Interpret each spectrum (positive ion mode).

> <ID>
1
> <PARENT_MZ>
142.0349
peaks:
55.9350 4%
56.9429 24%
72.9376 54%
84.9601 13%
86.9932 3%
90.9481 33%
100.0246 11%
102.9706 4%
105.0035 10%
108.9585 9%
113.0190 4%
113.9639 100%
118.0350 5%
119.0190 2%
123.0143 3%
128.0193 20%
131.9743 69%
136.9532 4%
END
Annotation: Unknown. Retention 21.4 min.

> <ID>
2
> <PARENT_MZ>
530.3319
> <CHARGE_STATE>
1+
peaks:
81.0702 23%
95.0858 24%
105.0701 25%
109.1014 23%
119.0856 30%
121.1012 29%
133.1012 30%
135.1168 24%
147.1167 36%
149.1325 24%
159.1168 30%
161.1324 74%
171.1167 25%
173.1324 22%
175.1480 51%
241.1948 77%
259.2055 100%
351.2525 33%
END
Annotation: Ion C27H48NO9+, likely [M+NH4]+ of C27H44O9; structure open. Retention 21.4 min.
Peaks: 81.0702 C6H9+; 95.0858 C7H11+; 105.0701 C8H9+; 109.1014 C8H13+; 119.0856 C9H11+; 121.1012 C9H13+; 133.1012 C10H13+; 135.1168 C10H15+; 147.1167 C11H15+; 149.1325 C11H17+; 159.1168 C12H15+; 161.1324 C12H17+; 171.1167 C13H15+; 173.1324 C13H17+; 175.1480 C13H19+; 241.1948 C18H25+; 259.2055 C18H27O+; 351.2525 C21H35O4+

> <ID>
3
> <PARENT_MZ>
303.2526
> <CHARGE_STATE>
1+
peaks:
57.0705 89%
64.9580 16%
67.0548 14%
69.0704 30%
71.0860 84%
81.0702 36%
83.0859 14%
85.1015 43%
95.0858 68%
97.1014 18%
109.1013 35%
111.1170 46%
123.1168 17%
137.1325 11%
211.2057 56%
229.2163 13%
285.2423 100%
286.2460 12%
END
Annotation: [M+H]+ of MG 14:0, C17H34O4; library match, given at the level the spectrum supports. Retention 21.4 min.
Peaks: 57.0705 C4H9+; 67.0548 C5H7+; 69.0704 C5H9+; 71.0860 C5H11+; 81.0702 C6H9+; 83.0859 C6H11+; 85.1015 C6H13+; 95.0858 C7H11+; 97.1014 C7H13+; 109.1013 C8H13+; 111.1170 C8H15+; 123.1168 C9H15+; 137.1325 C10H17+; 211.2057 C14H27O+ loss of C3H8O3; 229.2163 C14H29O2+ loss of C3H6O2; 285.2423 C17H33O3+ loss of H2O

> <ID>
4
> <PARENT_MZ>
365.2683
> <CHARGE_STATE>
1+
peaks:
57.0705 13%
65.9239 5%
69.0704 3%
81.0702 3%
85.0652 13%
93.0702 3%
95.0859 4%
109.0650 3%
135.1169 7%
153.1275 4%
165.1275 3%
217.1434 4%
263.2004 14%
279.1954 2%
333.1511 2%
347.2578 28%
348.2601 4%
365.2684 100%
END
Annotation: Composition C22H37O4+; not identified further. Retention 21.4 min.
Peaks: 57.0705 C4H9+; 69.0704 C5H9+; 81.0702 C6H9+; 85.0652 C5H9O+; 93.0702 C7H9+; 95.0859 C7H11+; 109.0650 C7H9O+; 135.1169 C10H15+; 153.1275 C10H17O+; 165.1275 C11H17O+; 217.1434 C11H21O4+; 263.2004 C17H27O2+; 279.1954 C17H27O3+ loss of C5H10O; 347.2578 C22H35O3+ loss of H2O; 365.2684 C22H37O4+ precursor

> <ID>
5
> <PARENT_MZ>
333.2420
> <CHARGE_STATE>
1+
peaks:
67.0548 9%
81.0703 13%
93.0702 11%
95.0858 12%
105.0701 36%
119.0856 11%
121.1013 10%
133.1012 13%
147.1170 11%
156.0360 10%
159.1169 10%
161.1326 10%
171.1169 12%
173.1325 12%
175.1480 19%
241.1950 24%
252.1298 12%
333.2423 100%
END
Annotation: Composition C21H33O3+; not identified further. Retention 21.4 min.
Peaks: 67.0548 C5H7+; 81.0703 C6H9+; 93.0702 C7H9+; 95.0858 C7H11+; 105.0701 C8H9+; 119.0856 C9H11+; 121.1013 C9H13+; 133.1012 C10H13+; 147.1170 C11H15+; 159.1169 C12H15+; 161.1326 C12H17+; 171.1169 C13H15+; 173.1325 C13H17+; 175.1480 C13H19+; 241.1950 C18H25+ loss of C3H8O3; 333.2423 C21H33O3+ precursor

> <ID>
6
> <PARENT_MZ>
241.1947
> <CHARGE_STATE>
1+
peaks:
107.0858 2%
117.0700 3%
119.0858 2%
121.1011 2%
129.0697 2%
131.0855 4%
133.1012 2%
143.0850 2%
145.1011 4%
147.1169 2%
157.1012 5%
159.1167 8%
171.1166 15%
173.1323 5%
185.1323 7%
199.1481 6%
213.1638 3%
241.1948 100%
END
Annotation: Composition C18H25+; not identified further. Retention 21.4 min.
Peaks: 107.0858 C8H11+; 117.0700 C9H9+; 119.0858 C9H11+; 121.1011 C9H13+; 129.0697 C10H9+; 131.0855 C10H11+; 133.1012 C10H13+; 143.0850 C11H11+ loss of C7H14; 145.1011 C11H13+ loss of C7H12; 147.1169 C11H15+ loss of C7H10; 157.1012 C12H13+ loss of C6H12; 159.1167 C12H15+ loss of C6H10; 171.1166 C13H15+ loss of C5H10; 173.1323 C13H17+ loss of C5H8; 185.1323 C14H17+ loss of C4H8; 199.1481 C15H19+ loss of C3H6; 213.1638 C16H21+ loss of C2H4; 241.1948 C18H25+ precursor

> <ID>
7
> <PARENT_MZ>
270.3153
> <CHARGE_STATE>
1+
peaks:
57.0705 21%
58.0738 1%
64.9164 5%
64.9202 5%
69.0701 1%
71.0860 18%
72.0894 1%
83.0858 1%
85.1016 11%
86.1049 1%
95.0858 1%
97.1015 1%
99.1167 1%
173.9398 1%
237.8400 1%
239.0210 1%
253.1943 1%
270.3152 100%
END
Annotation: Composition C18H40N+; not identified further. Likely class: Organonitrogen compounds. Retention 21.5 min.
Peaks: 57.0705 C4H9+; 71.0860 C5H11+; 85.1016 C6H13+; 97.1015 C7H13+; 270.3152 C18H40N+ precursor

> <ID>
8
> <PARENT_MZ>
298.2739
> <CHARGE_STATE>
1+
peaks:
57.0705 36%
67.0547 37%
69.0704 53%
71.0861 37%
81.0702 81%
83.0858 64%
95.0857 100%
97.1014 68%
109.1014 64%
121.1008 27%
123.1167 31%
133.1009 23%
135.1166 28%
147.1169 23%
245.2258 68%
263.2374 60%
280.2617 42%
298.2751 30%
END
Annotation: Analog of FA 18:2; mass difference +17.0265, +H3N. Ion formula C18H36NO2+. Most simply ammonia added, most simply the ammonium adduct of the same compound, position undetermined. The scaffold is a hypothesis. Retention 21.6 min.
Peaks: 57.0705 C4H9+; 67.0547 C5H7+; 69.0704 C5H9+; 71.0861 C5H11+; 81.0702 C6H9+; 83.0858 C6H11+; 95.0857 C7H11+; 97.1014 C7H13+; 109.1014 C8H13+; 121.1008 C9H13+; 123.1167 C9H15+; 133.1009 C10H13+; 135.1166 C10H15+; 147.1169 C11H15+; 245.2258 C18H29+ loss of 2 H2O + NH3; 263.2374 C18H31O+ loss of H2O + NH3; 298.2751 C18H36NO2+ precursor

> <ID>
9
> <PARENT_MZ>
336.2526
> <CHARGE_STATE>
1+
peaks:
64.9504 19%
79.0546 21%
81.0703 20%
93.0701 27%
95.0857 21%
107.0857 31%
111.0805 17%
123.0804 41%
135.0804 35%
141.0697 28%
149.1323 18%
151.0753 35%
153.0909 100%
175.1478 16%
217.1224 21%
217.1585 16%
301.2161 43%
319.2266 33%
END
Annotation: Composition C20H34NO3+; not identified further. Retention 21.6 min.
Peaks: 79.0546 C6H7+; 81.0703 C6H9+; 93.0701 C7H9+; 95.0857 C7H11+; 107.0857 C8H11+; 111.0805 C7H11O+; 123.0804 C8H11O+; 135.0804 C9H11O+; 141.0697 C11H9+; 149.1323 C11H17+; 151.0753 C9H11O2+; 153.0909 C9H13O2+; 175.1478 C13H19+; 217.1585 C15H21O+; 301.2161 C20H29O2+ loss of H2O + NH3; 319.2266 C20H31O3+ loss of NH3

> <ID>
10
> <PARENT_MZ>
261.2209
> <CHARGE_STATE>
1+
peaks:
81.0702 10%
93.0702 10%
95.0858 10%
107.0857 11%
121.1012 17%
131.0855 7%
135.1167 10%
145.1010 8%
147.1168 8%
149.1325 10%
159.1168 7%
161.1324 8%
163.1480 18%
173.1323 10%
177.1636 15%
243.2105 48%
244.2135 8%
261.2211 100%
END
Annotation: Composition C18H29O+; not identified further. Possibly formed in the source. Retention 21.6 min.
Peaks: 81.0702 C6H9+; 93.0702 C7H9+; 95.0858 C7H11+; 107.0857 C8H11+; 121.1012 C9H13+; 131.0855 C10H11+; 135.1167 C10H15+; 145.1010 C11H13+; 147.1168 C11H15+; 149.1325 C11H17+; 159.1168 C12H15+; 161.1324 C12H17+; 163.1480 C12H19+ loss of C6H10O; 173.1323 C13H17+ loss of C5H12O; 177.1636 C13H21+ loss of C5H8O; 243.2105 C18H27+ loss of H2O; 261.2211 C18H29O+ precursor

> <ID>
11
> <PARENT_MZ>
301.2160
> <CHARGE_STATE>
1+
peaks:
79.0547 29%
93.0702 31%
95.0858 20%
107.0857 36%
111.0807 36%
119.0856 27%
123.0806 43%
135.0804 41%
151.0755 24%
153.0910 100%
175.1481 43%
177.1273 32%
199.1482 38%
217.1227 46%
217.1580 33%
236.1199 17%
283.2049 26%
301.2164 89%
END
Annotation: Composition C20H29O2+; not identified further. Retention 21.6 min.
Peaks: 79.0547 C6H7+; 93.0702 C7H9+; 95.0858 C7H11+; 107.0857 C8H11+; 111.0807 C7H11O+; 119.0856 C9H11+; 123.0806 C8H11O+; 135.0804 C9H11O+; 151.0755 C9H11O2+; 153.0910 C9H13O2+; 175.1481 C13H19+; 177.1273 C12H17O+; 199.1482 C15H19+; 217.1227 C14H17O2+ loss of C6H12; 301.2164 C20H29O2+ precursor

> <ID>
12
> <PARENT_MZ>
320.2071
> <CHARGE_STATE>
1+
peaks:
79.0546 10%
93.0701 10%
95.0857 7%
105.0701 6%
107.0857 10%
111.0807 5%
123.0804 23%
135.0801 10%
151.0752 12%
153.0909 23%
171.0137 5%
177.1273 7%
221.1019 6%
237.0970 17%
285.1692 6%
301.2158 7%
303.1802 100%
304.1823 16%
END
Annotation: Level 4: C15H30NO6+. Retention 21.6 min.
Peaks: 79.0546 C6H7+; 93.0701 C7H9+; 95.0857 C7H11+; 105.0701 C8H9+; 107.0857 C8H11+; 111.0807 C7H11O+; 123.0804 C8H11O+; 135.0801 C9H11O+; 151.0752 C9H11O2+; 153.0909 C9H13O2+; 177.1273 C12H17O+; 221.1019 C9H17O6+ loss of C6H13N; 285.1692 C15H25O5+ loss of H2O + NH3; 303.1802 C15H27O6+ loss of NH3

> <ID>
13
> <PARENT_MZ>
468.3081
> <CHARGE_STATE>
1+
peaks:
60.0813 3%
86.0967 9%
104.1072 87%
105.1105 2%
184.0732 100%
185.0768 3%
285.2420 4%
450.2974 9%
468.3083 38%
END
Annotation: Level 3: LPC 14:0 | C22H46NO7P | [M+H]+. Retention 21.6 min.
Peaks: 86.0967 C5H12N+; 104.1072 C5H14NO+; 184.0732 C5H15NO4P+; 450.2974 C22H45NO6P+ loss of H2O; 468.3083 C22H47NO7P+ precursor

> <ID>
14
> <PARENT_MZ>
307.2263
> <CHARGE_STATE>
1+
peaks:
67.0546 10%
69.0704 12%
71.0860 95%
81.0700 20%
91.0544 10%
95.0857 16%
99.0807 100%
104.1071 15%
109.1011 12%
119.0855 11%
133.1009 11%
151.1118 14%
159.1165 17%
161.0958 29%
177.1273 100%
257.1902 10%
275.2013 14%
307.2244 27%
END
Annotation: Composition C19H31O3+; not identified further. Retention 21.6 min.
Peaks: 67.0546 C5H7+; 69.0704 C5H9+; 71.0860 C5H11+; 81.0700 C6H9+; 91.0544 C7H7+; 95.0857 C7H11+; 99.0807 C6H11O+; 109.1011 C8H13+; 119.0855 C9H11+; 133.1009 C10H13+; 151.1118 C10H15O+; 159.1165 C12H15+; 161.0958 C11H13O+; 177.1273 C12H17O+; 257.1902 C18H25O+ loss of CH6O2; 275.2013 C18H27O2+ loss of CH4O; 307.2244 C19H31O3+ precursor

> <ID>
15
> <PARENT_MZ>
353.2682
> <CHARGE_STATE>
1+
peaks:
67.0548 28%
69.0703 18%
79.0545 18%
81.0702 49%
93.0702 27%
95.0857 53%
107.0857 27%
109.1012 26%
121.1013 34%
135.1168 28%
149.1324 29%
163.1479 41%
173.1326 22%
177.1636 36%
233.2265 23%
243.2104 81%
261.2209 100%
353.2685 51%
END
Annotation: Composition C21H37O4+; not identified further. Likely class: Fatty Acyls. Retention 21.7 min.
Peaks: 67.0548 C5H7+; 69.0703 C5H9+; 79.0545 C6H7+; 81.0702 C6H9+; 93.0702 C7H9+; 95.0857 C7H11+; 107.0857 C8H11+; 109.1012 C8H13+; 121.1013 C9H13+; 135.1168 C10H15+; 149.1324 C11H17+; 163.1479 C12H19+; 173.1326 C13H17+; 177.1636 C13H21+; 233.2265 C17H29+; 243.2104 C18H27+; 261.2209 C18H29O+ loss of C3H8O3; 353.2685 C21H37O4+ precursor

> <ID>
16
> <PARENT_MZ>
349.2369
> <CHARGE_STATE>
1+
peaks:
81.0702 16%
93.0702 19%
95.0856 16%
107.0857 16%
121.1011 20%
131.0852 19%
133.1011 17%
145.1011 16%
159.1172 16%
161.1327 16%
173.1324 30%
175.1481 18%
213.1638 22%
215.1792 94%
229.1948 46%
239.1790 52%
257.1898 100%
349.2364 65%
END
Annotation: Composition C21H33O4+; not identified further. Retention 21.7 min.
Peaks: 81.0702 C6H9+; 93.0702 C7H9+; 95.0856 C7H11+; 107.0857 C8H11+; 121.1011 C9H13+; 131.0852 C10H11+; 133.1011 C10H13+; 145.1011 C11H13+; 159.1172 C12H15+; 161.1327 C12H17+; 173.1324 C13H17+; 175.1481 C13H19+; 213.1638 C16H21+; 215.1792 C16H23+; 229.1948 C17H25+; 239.1790 C18H23+; 257.1898 C18H25O+ loss of C3H8O3; 349.2364 C21H33O4+ precursor

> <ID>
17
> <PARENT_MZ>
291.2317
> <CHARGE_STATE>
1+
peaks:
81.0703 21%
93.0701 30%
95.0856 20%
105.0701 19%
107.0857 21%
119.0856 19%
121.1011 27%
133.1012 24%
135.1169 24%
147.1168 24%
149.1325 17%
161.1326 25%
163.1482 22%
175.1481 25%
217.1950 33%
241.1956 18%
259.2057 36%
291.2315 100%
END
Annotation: Composition C19H31O2+; not identified further. Retention 21.7 min.
Peaks: 81.0703 C6H9+; 93.0701 C7H9+; 95.0856 C7H11+; 105.0701 C8H9+; 107.0857 C8H11+; 119.0856 C9H11+; 121.1011 C9H13+; 133.1012 C10H13+; 135.1169 C10H15+; 147.1168 C11H15+; 149.1325 C11H17+; 161.1326 C12H17+; 163.1482 C12H19+; 175.1481 C13H19+; 217.1950 C16H25+ loss of C3H6O2; 241.1956 C18H25+ loss of CH6O2; 259.2057 C18H27O+ loss of CH4O; 291.2315 C19H31O2+ precursor

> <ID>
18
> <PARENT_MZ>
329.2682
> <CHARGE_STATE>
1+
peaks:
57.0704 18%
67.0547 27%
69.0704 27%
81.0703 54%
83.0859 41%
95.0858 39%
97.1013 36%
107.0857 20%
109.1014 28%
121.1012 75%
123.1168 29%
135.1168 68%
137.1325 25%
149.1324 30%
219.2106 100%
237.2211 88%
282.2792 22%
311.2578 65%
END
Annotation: Composition C19H37O4+; not identified further. Likely class: Glycerolipids. Retention 21.7 min.
Peaks: 57.0704 C4H9+; 67.0547 C5H7+; 69.0704 C5H9+; 81.0703 C6H9+; 83.0859 C6H11+; 95.0858 C7H11+; 97.1013 C7H13+; 107.0857 C8H11+; 109.1014 C8H13+; 121.1012 C9H13+; 123.1168 C9H15+; 135.1168 C10H15+; 137.1325 C10H17+; 149.1324 C11H17+; 219.2106 C16H27+; 237.2211 C16H29O+ loss of C3H8O3; 311.2578 C19H35O3+ loss of H2O

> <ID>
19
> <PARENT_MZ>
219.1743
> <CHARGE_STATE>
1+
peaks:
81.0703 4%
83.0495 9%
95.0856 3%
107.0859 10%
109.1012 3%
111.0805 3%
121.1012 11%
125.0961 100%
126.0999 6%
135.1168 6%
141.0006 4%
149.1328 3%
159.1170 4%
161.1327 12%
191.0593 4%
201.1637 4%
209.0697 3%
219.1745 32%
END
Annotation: Ion C15H23O+, likely [M+H]+ of C15H22O; structure open. Retention 21.7 min.
Chance of each structure for C15H22O [M+H]+: Curlone, C=C1C=CC(C(C)CC(=O)C=C(C)C)CC1: 0.27; something else: 0.73
Peaks: 81.0703 C6H9+; 83.0495 C5H7O+; 107.0859 C8H11+; 121.1012 C9H13+ loss of C6H10O; 125.0961 C8H13O+ loss of C7H10; 135.1168 C10H15+ loss of C5H8O; 161.1327 C12H17+ loss of C3H6O; 219.1745 C15H23O+ precursor

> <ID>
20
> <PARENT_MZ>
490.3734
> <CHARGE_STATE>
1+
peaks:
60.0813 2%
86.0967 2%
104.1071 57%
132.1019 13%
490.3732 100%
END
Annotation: Composition C26H52NO7+; not identified further. Retention 21.7 min.
Peaks: 104.1071 C5H14NO+; 132.1019 C6H14NO2+; 490.3732 C26H52NO7+ precursor

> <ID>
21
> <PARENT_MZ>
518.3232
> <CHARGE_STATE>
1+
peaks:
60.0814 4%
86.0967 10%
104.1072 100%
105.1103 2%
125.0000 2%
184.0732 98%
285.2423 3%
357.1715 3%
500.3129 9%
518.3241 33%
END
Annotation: Fragments are those of a lysophosphatidylcholine. Mass fits LPC 18:3, C26H48NO7P, as [M+H]+. Retention 21.8 min.
Peaks: 60.0814 C3H10N+; 86.0967 C5H12N+; 104.1072 C5H14NO+; 184.0732 C5H15NO4P+; 500.3129 C26H47NO6P+ loss of H2O; 518.3241 C26H49NO7P+ precursor

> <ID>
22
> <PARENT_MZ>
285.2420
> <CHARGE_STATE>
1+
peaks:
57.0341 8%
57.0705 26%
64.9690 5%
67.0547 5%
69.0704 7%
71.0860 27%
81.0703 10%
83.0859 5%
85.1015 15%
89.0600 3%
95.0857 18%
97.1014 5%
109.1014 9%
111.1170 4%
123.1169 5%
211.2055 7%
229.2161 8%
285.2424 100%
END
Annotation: Composition C17H33O3+; not identified further. Likely class: Glycerolipids. Retention 21.8 min.
Peaks: 57.0341 C3H5O+; 57.0705 C4H9+; 67.0547 C5H7+; 69.0704 C5H9+; 71.0860 C5H11+; 81.0703 C6H9+; 83.0859 C6H11+; 85.1015 C6H13+; 95.0857 C7H11+; 97.1014 C7H13+; 109.1014 C8H13+; 111.1170 C8H15+; 123.1169 C9H15+; 211.2055 C14H27O+ loss of C3H6O2; 229.2161 C14H29O2+ loss of C3H4O; 285.2424 C17H33O3+ precursor

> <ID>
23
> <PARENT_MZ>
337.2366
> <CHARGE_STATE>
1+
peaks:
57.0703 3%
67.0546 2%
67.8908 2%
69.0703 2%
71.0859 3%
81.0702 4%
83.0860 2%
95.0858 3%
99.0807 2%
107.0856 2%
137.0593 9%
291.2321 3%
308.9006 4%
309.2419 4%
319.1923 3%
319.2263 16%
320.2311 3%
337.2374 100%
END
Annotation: Composition C20H33O4+; not identified further. Retention 21.8 min.
Chance of each structure for C20H32O4 [M+H]+: 8-[5-(3-oxooctyl)furan-2-yl]octanoic acid, CCCCCC(=O)CCc1ccc(CCCCCCCC(=O)O)o1: 0.06; something else: 0.94
Peaks: 57.0703 C4H9+; 67.0546 C5H7+; 69.0703 C5H9+; 71.0859 C5H11+; 81.0702 C6H9+; 83.0860 C6H11+; 95.0858 C7H11+; 99.0807 C6H11O+; 107.0856 C8H11+; 137.0593 C8H9O2+; 291.2321 C19H31O2+ loss of CH2O2; 309.2419 C19H33O3+ loss of CO; 319.2263 C20H31O3+ loss of H2O; 337.2374 C20H33O4+ precursor

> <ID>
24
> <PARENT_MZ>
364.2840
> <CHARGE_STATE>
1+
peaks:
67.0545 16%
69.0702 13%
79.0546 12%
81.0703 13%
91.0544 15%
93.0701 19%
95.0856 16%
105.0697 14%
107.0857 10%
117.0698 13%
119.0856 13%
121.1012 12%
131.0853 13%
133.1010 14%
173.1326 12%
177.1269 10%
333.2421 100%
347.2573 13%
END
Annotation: Composition C22H38NO3+; not identified further. Retention 21.8 min.
Peaks: 67.0545 C5H7+; 69.0702 C5H9+; 79.0546 C6H7+; 81.0703 C6H9+; 91.0544 C7H7+; 93.0701 C7H9+; 95.0856 C7H11+; 105.0697 C8H9+; 107.0857 C8H11+; 117.0698 C9H9+; 119.0856 C9H11+; 121.1012 C9H13+; 131.0853 C10H11+; 133.1010 C10H13+; 173.1326 C13H17+; 177.1269 C12H17O+; 333.2421 C21H33O3+ loss of CH5N

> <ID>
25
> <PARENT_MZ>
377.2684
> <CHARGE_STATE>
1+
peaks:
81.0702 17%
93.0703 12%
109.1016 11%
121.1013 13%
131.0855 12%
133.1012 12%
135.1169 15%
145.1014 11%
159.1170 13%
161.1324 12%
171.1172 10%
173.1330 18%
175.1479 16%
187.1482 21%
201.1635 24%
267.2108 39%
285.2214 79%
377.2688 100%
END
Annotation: Composition C23H37O4+; not identified further. Retention 21.9 min.
Peaks: 81.0702 C6H9+; 93.0703 C7H9+; 109.1016 C8H13+; 121.1013 C9H13+; 131.0855 C10H11+; 133.1012 C10H13+; 135.1169 C10H15+; 145.1014 C11H13+; 159.1170 C12H15+; 161.1324 C12H17+; 171.1172 C13H15+; 173.1330 C13H17+; 175.1479 C13H19+; 187.1482 C14H19+; 201.1635 C15H21+; 267.2108 C20H27+; 285.2214 C20H29O+ loss of C3H8O3; 377.2688 C23H37O4+ precursor

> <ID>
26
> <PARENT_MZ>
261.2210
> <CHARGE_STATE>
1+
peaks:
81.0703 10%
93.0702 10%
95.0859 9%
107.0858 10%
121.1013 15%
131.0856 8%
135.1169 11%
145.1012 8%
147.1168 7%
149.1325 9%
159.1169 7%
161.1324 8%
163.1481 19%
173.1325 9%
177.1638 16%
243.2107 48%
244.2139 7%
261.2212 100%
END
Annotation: Composition C18H29O+; not identified further. Likely class: Fatty Acyls. Retention 22.0 min.
Peaks: 81.0703 C6H9+; 93.0702 C7H9+; 95.0859 C7H11+; 107.0858 C8H11+; 121.1013 C9H13+; 131.0856 C10H11+; 135.1169 C10H15+; 145.1012 C11H13+; 147.1168 C11H15+; 149.1325 C11H17+; 159.1169 C12H15+; 161.1324 C12H17+; 163.1481 C12H19+ loss of C6H10O; 173.1325 C13H17+ loss of C5H12O; 177.1638 C13H21+ loss of C5H8O; 243.2107 C18H27+ loss of H2O; 261.2212 C18H29O+ precursor

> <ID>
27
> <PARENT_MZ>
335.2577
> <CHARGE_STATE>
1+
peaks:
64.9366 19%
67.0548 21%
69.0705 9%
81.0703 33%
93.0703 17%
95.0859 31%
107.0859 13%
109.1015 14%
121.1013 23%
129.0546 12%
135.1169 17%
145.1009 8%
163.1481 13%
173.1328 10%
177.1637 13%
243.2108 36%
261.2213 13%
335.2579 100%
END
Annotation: Composition C21H35O3+; not identified further. Retention 22.0 min.
Peaks: 67.0548 C5H7+; 69.0705 C5H9+; 81.0703 C6H9+; 93.0703 C7H9+; 95.0859 C7H11+; 107.0859 C8H11+; 109.1015 C8H13+; 121.1013 C9H13+; 129.0546 C6H9O3+; 135.1169 C10H15+; 145.1009 C11H13+; 163.1481 C12H19+; 173.1328 C13H17+; 177.1637 C13H21+; 243.2108 C18H27+ loss of C3H8O3; 261.2213 C18H29O+ loss of C3H6O2; 335.2579 C21H35O3+ precursor

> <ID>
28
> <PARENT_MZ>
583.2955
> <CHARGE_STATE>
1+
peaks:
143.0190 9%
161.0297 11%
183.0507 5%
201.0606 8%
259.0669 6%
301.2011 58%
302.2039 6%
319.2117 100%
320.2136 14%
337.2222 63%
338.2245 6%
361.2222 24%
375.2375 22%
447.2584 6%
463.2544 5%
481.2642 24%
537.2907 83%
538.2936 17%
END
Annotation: Level 4: C26H46O14 | [M+H]+. Retention 22.0 min.
Peaks: 143.0190 C2H7O7+; 183.0507 C5H11O7+; 201.0606 C5H13O8+; 259.0669 C7H15O10+; 301.2011 C16H29O5+; 319.2117 C16H31O6+; 337.2222 C16H33O7+; 361.2222 C18H33O7+; 375.2375 C19H35O7+; 447.2584 C22H39O9+; 463.2544 C22H39O10+; 481.2642 C22H41O11+; 537.2907 C25H45O12+ loss of CH2O2

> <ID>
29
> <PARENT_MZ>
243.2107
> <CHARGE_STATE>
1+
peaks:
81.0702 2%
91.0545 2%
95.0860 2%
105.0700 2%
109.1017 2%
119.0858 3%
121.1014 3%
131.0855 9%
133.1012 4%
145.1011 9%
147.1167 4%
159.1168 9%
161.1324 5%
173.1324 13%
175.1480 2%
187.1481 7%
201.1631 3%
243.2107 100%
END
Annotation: Composition C18H27+; not identified further. Possibly formed in the source. Retention 22.0 min.
Peaks: 81.0702 C6H9+; 91.0545 C7H7+; 95.0860 C7H11+; 105.0700 C8H9+; 109.1017 C8H13+; 119.0858 C9H11+; 121.1014 C9H13+; 131.0855 C10H11+; 133.1012 C10H13+; 145.1011 C11H13+ loss of C7H14; 147.1167 C11H15+ loss of C7H12; 159.1168 C12H15+ loss of C6H12; 161.1324 C12H17+ loss of C6H10; 173.1324 C13H17+ loss of C5H10; 175.1480 C13H19+ loss of C5H8; 187.1481 C14H19+ loss of C4H8; 243.2107 C18H27+ precursor

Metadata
Organism: Pavona decussata
MS platform: ThermoTM Q-ExactiveTM mass spectrometer
Preparation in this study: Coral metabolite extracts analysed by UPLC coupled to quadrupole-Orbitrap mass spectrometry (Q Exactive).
Material: coral
Project: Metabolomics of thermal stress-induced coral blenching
